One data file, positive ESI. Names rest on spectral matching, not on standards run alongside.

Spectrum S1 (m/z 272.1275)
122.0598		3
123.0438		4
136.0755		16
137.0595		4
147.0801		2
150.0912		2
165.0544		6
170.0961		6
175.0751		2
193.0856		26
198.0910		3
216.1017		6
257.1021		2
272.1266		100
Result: Composition C16H18NO3+; not identified further. tR 1.6 min.

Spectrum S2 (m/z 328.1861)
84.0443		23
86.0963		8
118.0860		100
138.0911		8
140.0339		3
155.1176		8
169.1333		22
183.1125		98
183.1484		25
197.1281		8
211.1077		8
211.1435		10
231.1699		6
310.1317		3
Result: Peaks explained: 183.1484 C10H19N2O+, 183.1125 C9H15N2O2+, 118.0860 C5H12NO2+, 84.0443 C4H6NO+. Ion C15H26N3O5+, likely [M+H]+ of C15H25N3O5; structure open. tR 1.9 min.
Structure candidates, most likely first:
- 0.19 CC(C)C(NC(=O)C(NC(=O)C1CCC(=O)N1)C(C)C)C(=O)O as [M+H]+ (in silico)
- 0.03 Glu-Val-Val, CC(C)C(NC(=O)C(NC(=O)C(N)CCC(=O)O)C(C)C)C(=O)O as [M+H-H2O]+
- 0.78 something else

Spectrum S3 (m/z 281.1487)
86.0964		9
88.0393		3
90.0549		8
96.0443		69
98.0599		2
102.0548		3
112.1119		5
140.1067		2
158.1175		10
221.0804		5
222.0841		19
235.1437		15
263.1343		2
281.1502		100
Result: Ion C14H21N2O4+, likely [M+H]+ of C14H20N2O4; structure open. Likely class: Carboxylic acids and derivatives. tR 1.8 min.
Structure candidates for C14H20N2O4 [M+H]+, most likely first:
- 0.42 4-methyl-2-(2-pyridin-3-yloxypropanoylamino)pentanoic acid, CC(C)CC(NC(=O)C(C)Oc1cccnc1)C(=O)O
- 0.31 3-methyl-2-(2-pyridin-3-yloxypropanoylamino)pentanoic acid, CCC(C)C(NC(=O)C(C)Oc1cccnc1)C(=O)O
- 0.27 something else

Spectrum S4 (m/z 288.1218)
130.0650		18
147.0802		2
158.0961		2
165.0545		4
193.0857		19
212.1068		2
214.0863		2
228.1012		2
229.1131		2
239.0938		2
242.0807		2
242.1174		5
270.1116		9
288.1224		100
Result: Formula only (level 4): C16H17NO4, [M+H]+. tR 1.8 min.

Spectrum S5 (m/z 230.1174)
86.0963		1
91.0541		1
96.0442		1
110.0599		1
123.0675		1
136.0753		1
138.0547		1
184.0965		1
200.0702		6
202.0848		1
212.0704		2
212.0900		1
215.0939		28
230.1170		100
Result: Main product ions: 200.0702 C12H10NO2+, 138.0547 C7H8NO2+. Ion formula probably C14H16NO2+. tR 1.7 min.

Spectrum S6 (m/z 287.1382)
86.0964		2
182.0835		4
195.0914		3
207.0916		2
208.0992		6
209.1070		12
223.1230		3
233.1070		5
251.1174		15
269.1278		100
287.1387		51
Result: Ion C16H19N2O3+, likely [M+H]+ of C16H18N2O3; structure open. Likely class: Harmala alkaloids. tR 1.9 min.
Structure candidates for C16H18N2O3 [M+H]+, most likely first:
- 0.11 OCC(O)C(O)CCc1nccc2c1[nH]c1ccccc12 (in silico)
- 0.89 something else

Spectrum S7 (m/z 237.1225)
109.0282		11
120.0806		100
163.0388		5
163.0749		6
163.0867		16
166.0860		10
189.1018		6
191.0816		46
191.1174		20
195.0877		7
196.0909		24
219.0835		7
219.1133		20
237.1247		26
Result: Ion C12H17N2O3+, likely [M+H]+ of C12H16N2O3; structure open. tR 1.6 min.

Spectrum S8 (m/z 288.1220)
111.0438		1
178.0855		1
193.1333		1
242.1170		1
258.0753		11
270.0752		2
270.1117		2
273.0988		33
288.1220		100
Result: Fragment formulas: 270.1117 C16H16NO3+, 258.0753 C14H12NO4+. Ion C16H18NO4+, likely [M+H]+ of C16H17NO4; structure open. tR 1.3 min.

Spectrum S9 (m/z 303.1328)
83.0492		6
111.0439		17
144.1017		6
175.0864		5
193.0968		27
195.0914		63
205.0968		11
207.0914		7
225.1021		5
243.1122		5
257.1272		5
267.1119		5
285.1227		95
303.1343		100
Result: Fragments: 285.1227 C16H17N2O3+, 195.0914 C13H11N2+, 193.0968 C10H13N2O2+, 111.0439 C6H7O2+. Ion C16H19N2O4+, likely [M+H]+ of C16H18N2O4; structure open. tR 1.7 min.
Structure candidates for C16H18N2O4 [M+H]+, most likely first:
- 0.53 Aspergillspin B, OCC(O)C(O)CC(O)c1nccc2c1[nH]c1ccccc12
- 0.47 something else

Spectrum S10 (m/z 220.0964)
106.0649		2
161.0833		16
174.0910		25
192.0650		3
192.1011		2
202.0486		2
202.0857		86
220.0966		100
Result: Assigned ions: 202.0857 C12H12NO2+, 174.0910 C11H12NO+. Composition C12H14NO3+; not identified further. tR 1.6 min.

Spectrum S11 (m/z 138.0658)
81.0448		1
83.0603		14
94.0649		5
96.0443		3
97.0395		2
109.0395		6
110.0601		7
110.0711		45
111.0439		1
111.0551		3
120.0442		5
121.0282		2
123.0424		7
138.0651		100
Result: Composition C6H8N3O+; not identified further. tR 1.5 min.

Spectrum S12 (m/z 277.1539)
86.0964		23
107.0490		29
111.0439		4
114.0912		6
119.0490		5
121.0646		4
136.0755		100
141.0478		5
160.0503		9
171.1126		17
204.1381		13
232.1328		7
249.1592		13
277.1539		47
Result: Diagnostic: 136.0755 tyrosine immonium, 107.0490 hydroxybenzyl, 86.0964 leucine/isoleucine immonium. Formula C15H20N2O3, ion [M+H]+. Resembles Cyclo(Tyr-Leu) (CC(C)CC1NC(=O)C(Cc2ccc(O)cc2)NC1=O) but not peak for peak; possibly an isomer. Class: Carboxylic acids and derivatives. tR 1.9 min.

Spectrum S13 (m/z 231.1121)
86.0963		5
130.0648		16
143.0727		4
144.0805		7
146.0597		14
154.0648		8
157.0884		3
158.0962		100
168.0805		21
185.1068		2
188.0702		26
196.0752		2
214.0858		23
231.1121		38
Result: Assigned ions: 188.0702 C11H10NO2+, 158.0962 C11H12N+. Level 2: Tetrahydroharman-3-carboxylic acid | C13H14N2O2 | [M+H]+ | CC1NC(C(=O)O)Cc2c1[nH]c1ccccc21 Regioisomers cannot be ruled out by MS2. Class: Alkaloids and derivatives > Harmala alkaloids. tR 1.6 min.

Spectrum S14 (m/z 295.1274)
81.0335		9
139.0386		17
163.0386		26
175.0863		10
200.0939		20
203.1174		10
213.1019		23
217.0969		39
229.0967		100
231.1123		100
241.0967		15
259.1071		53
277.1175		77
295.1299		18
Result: Fragment formulas: 277.1175 C14H17N2O4+, 259.1071 C14H15N2O3+, 231.1123 C13H15N2O2+, 229.0967 C13H13N2O2+. Ion formula probably C14H19N2O5+. tR 1.5 min.

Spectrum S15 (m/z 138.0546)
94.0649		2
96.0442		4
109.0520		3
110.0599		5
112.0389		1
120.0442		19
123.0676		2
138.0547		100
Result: Composition C7H8NO2+; not identified further. tR 1.3 min.

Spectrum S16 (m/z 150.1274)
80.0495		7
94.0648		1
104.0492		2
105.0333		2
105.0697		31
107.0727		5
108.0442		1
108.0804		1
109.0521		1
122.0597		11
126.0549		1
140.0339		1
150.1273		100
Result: Fragment formulas: 108.0804 C7H10N+, 105.0697 C8H9+, 80.0495 C5H6N+. Composition C10H16N+; not identified further. Likely class: Benzene and substituted derivatives. tR 1.2 min.

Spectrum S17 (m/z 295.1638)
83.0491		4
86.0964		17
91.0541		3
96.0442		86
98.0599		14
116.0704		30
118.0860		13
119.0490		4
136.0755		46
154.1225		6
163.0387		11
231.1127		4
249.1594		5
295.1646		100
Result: Best formula C15H22N2O4 as [M+H]+; not identified further. tR 1.6 min.

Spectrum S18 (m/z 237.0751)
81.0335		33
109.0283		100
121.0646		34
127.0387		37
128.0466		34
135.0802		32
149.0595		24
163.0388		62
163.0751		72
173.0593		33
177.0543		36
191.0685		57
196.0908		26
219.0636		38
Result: C12H13O5+ fits the precursor and fragments; [M+H]+ of C12H12O5. Structure not assigned. tR 1.6 min.

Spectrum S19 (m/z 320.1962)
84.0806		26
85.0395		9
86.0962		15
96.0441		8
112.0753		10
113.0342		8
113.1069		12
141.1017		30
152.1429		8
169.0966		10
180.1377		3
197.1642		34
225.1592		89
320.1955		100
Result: Fragments: 225.1592 C12H21N2O2+, 197.1642 C11H21N2O+, 141.1017 C7H13N2O+, 84.0806 C5H10N+. Composition C17H26N3O3+; not identified further. tR 1.5 min.

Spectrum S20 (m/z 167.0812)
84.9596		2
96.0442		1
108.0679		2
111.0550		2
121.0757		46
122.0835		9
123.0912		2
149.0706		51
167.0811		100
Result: Ion C8H11N2O2+, likely [M+H]+ of C8H10N2O2; structure open. tR 1.3 min.

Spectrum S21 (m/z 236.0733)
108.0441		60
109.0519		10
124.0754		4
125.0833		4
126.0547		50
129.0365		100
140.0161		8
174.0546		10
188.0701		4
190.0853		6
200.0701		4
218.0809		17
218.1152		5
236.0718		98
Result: Unknown. tR 1.4 min.

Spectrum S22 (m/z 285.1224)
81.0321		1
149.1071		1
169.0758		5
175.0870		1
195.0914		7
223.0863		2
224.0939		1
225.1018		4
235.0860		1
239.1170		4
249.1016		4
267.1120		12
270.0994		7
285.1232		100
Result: Main product ions: 267.1120 C16H15N2O2+, 249.1016 C16H13N2O+, 195.0914 C13H11N2+, 169.0758 C11H9N2+. Composition C16H17N2O3+; not identified further. tR 1.9 min.

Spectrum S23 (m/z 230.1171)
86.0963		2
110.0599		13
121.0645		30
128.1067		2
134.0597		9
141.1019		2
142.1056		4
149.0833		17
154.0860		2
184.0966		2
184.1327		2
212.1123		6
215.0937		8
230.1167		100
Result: Fragment formulas: 154.0860 C8H12NO2+, 134.0597 C8H8NO+, 121.0645 C8H9O+, 110.0599 C6H8NO+. Composition C14H16NO2+; not identified further. tR 1.2 min.

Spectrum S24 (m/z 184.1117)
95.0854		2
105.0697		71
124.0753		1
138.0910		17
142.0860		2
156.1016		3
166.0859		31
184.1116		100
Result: Ion C13H14N+, likely [M]+ of C13H14N; structure open. tR 1.5 min.
Structure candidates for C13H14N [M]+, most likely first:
- 0.18 1-[(3-methylphenyl)methyl]pyridin-1-ium, Cc1cccc(C[n+]2ccccc2)c1
- 0.14 1-(2-phenylethyl)pyridin-1-ium, c1ccc(CC[n+]2ccccc2)cc1
- 0.08 1-[(2-methylphenyl)methyl]pyridin-1-ium, Cc1ccccc1C[n+]1ccccc1
- 0.60 something else

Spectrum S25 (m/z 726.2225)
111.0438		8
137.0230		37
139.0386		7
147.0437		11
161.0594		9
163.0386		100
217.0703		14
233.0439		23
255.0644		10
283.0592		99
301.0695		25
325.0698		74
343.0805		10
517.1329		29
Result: Ion formula probably C32H40NO18+. tR 1.7 min.

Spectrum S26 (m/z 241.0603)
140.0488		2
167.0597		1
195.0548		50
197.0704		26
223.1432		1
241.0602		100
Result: Ion C13H9N2O3+, likely [M+H]+ of C13H8N2O3; structure open. tR 1.5 min.
Structure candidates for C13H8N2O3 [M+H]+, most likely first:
- 0.30 6-Hydroxy-1-phenazinecarboxylic acid, O=C(O)c1cccc2nc3c(=O)cccc-3[nH]c12
- 0.19 Doqualast, O=C(O)c1ccc2nc3ccccn3c(=O)c2c1
- 0.51 something else

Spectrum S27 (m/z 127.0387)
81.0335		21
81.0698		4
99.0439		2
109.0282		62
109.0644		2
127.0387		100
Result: Composition C6H7O3+; not identified further. tR 1.2 min.

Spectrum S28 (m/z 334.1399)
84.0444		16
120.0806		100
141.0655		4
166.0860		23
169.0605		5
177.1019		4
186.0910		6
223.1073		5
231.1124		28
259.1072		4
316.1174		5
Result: Assigned ions: 231.1124 C13H15N2O2+, 223.1073 C11H15N2O3+, 186.0910 C12H12NO+, 166.0860 C9H12NO2+, 120.0806 C8H10N+, 84.0444 C4H6NO+. Composition C16H20N3O5+; not identified further. Likely class: Polypeptides. tR 1.9 min.

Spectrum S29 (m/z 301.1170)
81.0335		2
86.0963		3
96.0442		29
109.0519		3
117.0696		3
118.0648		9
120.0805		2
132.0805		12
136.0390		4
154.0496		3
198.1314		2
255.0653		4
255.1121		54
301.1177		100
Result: Ion C16H17N2O4+, likely [M]+ of C16H17N2O4; structure open. tR 1.7 min.
Structure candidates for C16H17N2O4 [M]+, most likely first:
- 0.20 O=C(C[n+]1cccc(O)c1)NC(Cc1ccccc1)C(=O)O (in silico)
- 0.80 something else

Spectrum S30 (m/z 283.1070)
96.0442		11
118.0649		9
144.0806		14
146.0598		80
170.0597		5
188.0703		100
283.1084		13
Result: Fragment formulas: 188.0703 C11H10NO2+, 170.0597 C11H8NO+, 146.0598 C9H8NO+, 144.0806 C10H10N+, 118.0649 C8H8N+, 96.0442 C5H6NO+. Composition C16H15N2O3+; not identified further. tR 1.8 min.
Structure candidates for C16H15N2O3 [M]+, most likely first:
- 0.23 O=C(O)C(Cc1c[nH]c2ccccc12)[n+]1cccc(O)c1 (in silico)
- 0.77 something else

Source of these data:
MS platform: Q Exactive
Material: coffee stain extract
Method: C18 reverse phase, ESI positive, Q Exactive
Extract: methanol-water (1:1)
Run type: standard
Title: phase2 1000 teeth
